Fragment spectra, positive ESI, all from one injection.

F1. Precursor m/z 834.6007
30-100%:
184.073
5-30%:
712.851, 540.777, 360.410, 703.862, 545.456 [C35H61O4+], 128.995 [CH6O5P+], 409.186, 506.663, 321.668, 460.866, 118.153, 508.217, 183.858, 68.035
Result: PC 40:6, C48H84NO8P, [M+H]+; phosphatidylcholine by its class-specific fragments. Elutes at 19.7 min.

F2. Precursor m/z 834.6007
30-100%:
211.934, 184.073
5-30%:
211.946, 540.776
0-5%:
161.953, 762.240, 452.183 [C22H31NO7P+], 660.197, 88.893, 74.065, 70.972, 545.457, 68.021, 64.910, 179.834, 127.992
Result: [M+H]+ of PC 40:6, C48H84NO8P (rule-based lipid annotation). Elutes at 19.4 min.

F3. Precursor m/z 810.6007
30-100%:
184.073
5-30%:
712.607, 697.858, 521.455, 443.303, 294.106, 503.597, 191.071 [C11H11O3+], 108.909, 133.079
0-5%:
114.061
Result: Level 3: PC 38:4 | C46H84NO8P | [M+H]+. Elutes at 20.0 min.

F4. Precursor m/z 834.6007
30-100%:
184.074
5-30%:
712.530, 540.777, 545.458 [C35H61O4+], 547.473 [C35H63O4+], 712.592, 711.833, 300.837, 750.887, 285.033, 604.229, 534.618, 70.032, 172.963
Result: Lipid: PC 40:6 (C48H84NO8P, [M+H]+). Only the total of carbons and double bonds is known. Elutes at 19.5 min.

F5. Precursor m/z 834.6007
30-100%:
184.073
5-30%:
540.775, 712.842, 547.471, 545.457 [C35H61O4+], 220.776, 116.152, 152.066, 745.206, 580.562, 603.447, 604.539, 650.261, 80.089, 207.001, 171.927
0-5%:
78.113
Result: Lipid: PC 40:6 (C48H84NO8P, [M+H]+). Elutes at 19.3 min.

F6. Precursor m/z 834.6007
30-100%:
184.073
5-30%:
712.579 [C45H79NO3P+], 164.930, 540.778, 545.455, 293.693, 391.879, 834.606 [precursor], 79.939, 156.030 [C6H6NO4+], 216.969
Result: Fragments are those of a phosphatidylcholine. Mass fits PC 40:6, C48H84NO8P, as [M+H]+. Elutes at 19.6 min.

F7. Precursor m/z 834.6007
30-100%:
184.073
5-30%:
545.457 [C35H61O4+], 711.862, 540.774, 547.470, 834.592 [precursor], 97.972, 571.520 [C35H72O3P+], 581.154, 278.724, 62.026
0-5%:
73.035, 62.034, 232.078, 107.923, 269.839
Result: phosphatidylcholine; PC 40:6; C48H84NO8P; [M+H]+. Elutes at 19.5 min.

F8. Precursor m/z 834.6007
30-100%:
184.073, 545.454
5-30%:
547.471 [C35H63O4+], 799.677, 540.774, 712.773, 606.067, 834.598 [precursor], 273.210, 754.122, 231.881, 131.934, 759.460, 679.252, 823.186
0-5%:
104.872, 61.949, 497.992
Result: Fragments are those of a phosphatidylcholine. Mass fits PC 40:6, C48H84NO8P, as [M+H]+. Sum composition; the individual chains are not resolved. Elutes at 19.3 min.

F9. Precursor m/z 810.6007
30-100%:
184.073
5-30%:
712.637, 547.471 [C35H63O4+], 493.427, 712.697, 571.655, 521.458 [C33H61O4+]
0-5%:
268.749, 463.147, 237.047, 118.048, 83.925, 658.799, 313.302, 340.173, 442.359, 112.073, 607.026, 616.344, 151.070, 354.260, 145.918
Result: Fragments are those of a phosphatidylcholine. Mass fits PC 38:4, C46H84NO8P, as [M+H]+. Only the total of carbons and double bonds is known. Elutes at 20.0 min.

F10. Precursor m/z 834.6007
30-100%:
184.073
5-30%:
712.542 [C44H75NO4P+], 697.213, 157.187, 304.131 [C13H23NO5P+], 148.865
Result: [M+H]+ of PC 40:6, C48H84NO8P (rule-based lipid annotation). Elutes at 20.0 min.

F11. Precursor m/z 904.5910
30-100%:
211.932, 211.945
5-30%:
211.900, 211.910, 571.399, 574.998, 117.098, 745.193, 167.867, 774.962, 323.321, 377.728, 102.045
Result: No annotation. Elutes at 19.9 min.

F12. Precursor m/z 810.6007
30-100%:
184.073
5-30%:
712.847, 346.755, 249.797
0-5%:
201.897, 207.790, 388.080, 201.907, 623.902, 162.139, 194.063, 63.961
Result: Level 3: PC 38:4 | C46H84NO8P | [M+H]+. Only the total of carbons and double bonds is known. Elutes at 19.7 min.

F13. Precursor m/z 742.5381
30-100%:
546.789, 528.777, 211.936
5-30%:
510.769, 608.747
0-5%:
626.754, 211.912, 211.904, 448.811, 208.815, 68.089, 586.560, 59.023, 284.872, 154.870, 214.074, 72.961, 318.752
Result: No annotation. Elutes at 19.3 min.

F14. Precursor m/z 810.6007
30-100%:
184.073, 211.934, 211.902, 211.945
5-30%:
211.921, 211.883, 211.959, 787.802, 81.050
0-5%:
762.421, 525.452 [C32H61O5+], 221.926, 89.029, 411.981, 354.232, 683.224, 221.080 [C12H13O4+]
Result: Lipid: PC 38:4 (C46H84NO8P, [M+H]+). Elutes at 19.8 min.

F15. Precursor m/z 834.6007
30-100%:
211.932, 211.944, 184.073
5-30%:
211.898, 540.778, 190.988, 546.973, 313.760, 93.048, 270.949, 84.946, 132.080 [C9H10N+]
Result: [M+H]+ of PC 40:6, C48H84NO8P (rule-based lipid annotation). Elutes at 19.9 min.

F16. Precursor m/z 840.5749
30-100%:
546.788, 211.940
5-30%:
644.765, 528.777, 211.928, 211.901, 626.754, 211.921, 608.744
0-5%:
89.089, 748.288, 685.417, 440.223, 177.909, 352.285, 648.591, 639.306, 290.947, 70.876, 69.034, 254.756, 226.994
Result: No annotation. Elutes at 20.1 min.

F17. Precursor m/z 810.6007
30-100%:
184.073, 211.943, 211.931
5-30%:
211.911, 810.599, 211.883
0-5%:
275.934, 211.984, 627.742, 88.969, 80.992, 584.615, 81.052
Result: Fragments are those of a phosphatidylcholine. Mass fits PC 38:4, C46H84NO8P, as [M+H]+. Only the total of carbons and double bonds is known. Elutes at 19.3 min.

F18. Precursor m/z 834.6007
30-100%:
184.073
5-30%:
164.930, 712.641, 712.708, 236.911, 543.568, 542.143, 371.453, 212.058, 524.310, 359.274 [C27H35+], 567.088, 149.010, 192.174 [C13H22N+], 151.973, 104.874
Result: [M+H]+ of PC 40:6, C48H84NO8P (rule-based lipid annotation). Elutes at 19.6 min.

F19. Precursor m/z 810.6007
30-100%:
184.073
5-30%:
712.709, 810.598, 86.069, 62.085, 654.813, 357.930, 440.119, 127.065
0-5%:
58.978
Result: phosphatidylcholine; PC 38:4; C46H84NO8P; [M+H]+. Elutes at 19.9 min.

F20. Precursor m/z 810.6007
30-100%:
184.073
5-30%:
521.457 [C33H61O4+], 712.791, 712.847
0-5%:
528.420, 638.501, 239.069, 71.098, 522.446, 149.195
Result: phosphatidylcholine; PC 38:4; C46H84NO8P; [M+H]+. Only the total of carbons and double bonds is known. Elutes at 20.1 min.

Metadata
Organism or sample type: Saccharomyces cerevisiae
Acquired on: Q Exactive
Study design: Targeted lipidomics validation of LipidCreator transition lists in a yeast lipid matrix. Target lipids were spiked into Saccharomyces cerevisiae extract alongside decoy lipids to assess true and false identifications. No experimental group comparison is designed.
This injection: method: LC-MS PRM, Q Exactive HF, C18 reverse phase; material: yeast lipid extract spiked with target lipid standards
Study: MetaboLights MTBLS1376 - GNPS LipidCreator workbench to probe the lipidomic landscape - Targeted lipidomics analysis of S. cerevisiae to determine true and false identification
